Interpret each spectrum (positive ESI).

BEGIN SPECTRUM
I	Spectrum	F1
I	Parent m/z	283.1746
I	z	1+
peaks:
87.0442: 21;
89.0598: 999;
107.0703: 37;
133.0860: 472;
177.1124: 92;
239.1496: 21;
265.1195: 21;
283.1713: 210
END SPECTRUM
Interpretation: Assigned ions: 133.0860 C6H13O3+, 89.0598 C4H9O2+. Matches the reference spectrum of Hexaethylene glycol. Formula C12H26O7, ion [M+H]+, structure OCCOCCOCCOCCOCCOCCO. Class: Organooxygen compounds. RT = 2.9 min

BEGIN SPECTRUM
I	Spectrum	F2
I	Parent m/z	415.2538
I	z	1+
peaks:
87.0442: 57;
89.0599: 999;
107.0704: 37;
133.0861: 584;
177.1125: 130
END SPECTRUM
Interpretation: C18H38O10, [M+H]+: Nonaethylene glycol or an isomer (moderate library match). OCCOCCOCCOCCOCCOCCOCCOCCOCCO. Class: Organooxygen compounds. RT = 3.8 min

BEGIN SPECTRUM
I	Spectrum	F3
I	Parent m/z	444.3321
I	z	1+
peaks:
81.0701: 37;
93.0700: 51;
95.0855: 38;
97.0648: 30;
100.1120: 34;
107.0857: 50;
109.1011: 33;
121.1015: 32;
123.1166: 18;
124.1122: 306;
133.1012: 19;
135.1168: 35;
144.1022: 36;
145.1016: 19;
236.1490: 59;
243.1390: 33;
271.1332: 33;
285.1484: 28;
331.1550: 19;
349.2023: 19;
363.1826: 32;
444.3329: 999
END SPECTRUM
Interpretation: lyso-DGTS or lyso-DGTA betaine lipid; LDGTS 14:1; C24H45NO6; [M+H]+. RT = 9.7 min

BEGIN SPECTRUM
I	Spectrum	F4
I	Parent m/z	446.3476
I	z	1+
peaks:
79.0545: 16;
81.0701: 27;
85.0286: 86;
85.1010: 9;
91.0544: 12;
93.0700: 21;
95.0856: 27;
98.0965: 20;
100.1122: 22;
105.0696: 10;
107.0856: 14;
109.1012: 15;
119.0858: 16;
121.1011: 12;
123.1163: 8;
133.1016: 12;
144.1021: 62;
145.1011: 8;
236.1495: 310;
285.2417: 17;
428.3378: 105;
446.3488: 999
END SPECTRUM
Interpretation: [M+H]+ of LDGTS 14:0, C24H47NO6 (rule-based lipid annotation). The spectrum gives chain length, not branching or attachment site. RT = 10.0 min

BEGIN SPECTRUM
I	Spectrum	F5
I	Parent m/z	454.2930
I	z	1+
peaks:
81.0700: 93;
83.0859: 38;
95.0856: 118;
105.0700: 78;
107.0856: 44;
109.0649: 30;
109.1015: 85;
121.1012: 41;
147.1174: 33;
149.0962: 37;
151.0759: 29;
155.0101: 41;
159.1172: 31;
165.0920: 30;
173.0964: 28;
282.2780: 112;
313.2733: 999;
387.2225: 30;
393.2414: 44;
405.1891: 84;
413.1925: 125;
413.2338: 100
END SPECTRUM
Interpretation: Lipid: LPE 16:0 (C21H44NO7P, [M+H]+). RT = 10.2 min

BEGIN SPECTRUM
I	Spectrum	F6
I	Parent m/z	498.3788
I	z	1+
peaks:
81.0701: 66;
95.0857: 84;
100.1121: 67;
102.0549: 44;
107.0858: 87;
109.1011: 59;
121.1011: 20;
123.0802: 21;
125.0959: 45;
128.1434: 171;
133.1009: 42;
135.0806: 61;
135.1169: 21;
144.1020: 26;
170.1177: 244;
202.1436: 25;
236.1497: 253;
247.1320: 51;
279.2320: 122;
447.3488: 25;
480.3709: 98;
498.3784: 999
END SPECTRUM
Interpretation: Fragments: 236.1497 C10H22NO5+, 170.1177 C9H16NO2+, 128.1434 C8H18N+. [M+H]+ of LDGTS 18:2, C28H51NO6 (rule-based lipid annotation). The chain is known only by its carbons and double bonds. RT = 10.3 min

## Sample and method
Source given for the study: environmental samples
Instrument: Q Exactive
Study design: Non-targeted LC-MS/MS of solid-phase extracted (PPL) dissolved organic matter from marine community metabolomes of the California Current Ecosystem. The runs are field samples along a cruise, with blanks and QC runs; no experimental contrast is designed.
Run details: latitude and longitude as deposited: 34.85 N, 121.45 W; extract: PPL solid-phase extraction, methanol elution; method: C18 reverse phase, positive ESI, Q Exactive; material: seawater dissolved organic matter
Project: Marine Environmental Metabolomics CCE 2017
